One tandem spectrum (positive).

{"spectrum_id": "F1", "charge": "1+", "parent_mz": 552.3376, "data": [[87.0806, 8, "C5H11O+"], [89.0599, 17, "C4H9O2+"], [115.0753, 6, "C6H11O2+"], [133.0860, 11], [169.0861, 59, "C9H13O3+"], [197.0809, 100, "C10H13O4+"], [207.1385, 5, "C13H19O2+"], [253.1438, 19, "C14H21O4+"], [283.1754, 5, "C12H27O7+"], [297.1699, 69, "C16H25O5+"]]}
Ion formula probably C26H50NO11+. RT 9.6 min.

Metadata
Source given for the study: Ocean Environmental Samples
Instrument: Q Exactive
Method: Q Exactive
Study: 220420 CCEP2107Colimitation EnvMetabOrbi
Tags: Ocean
MassIVE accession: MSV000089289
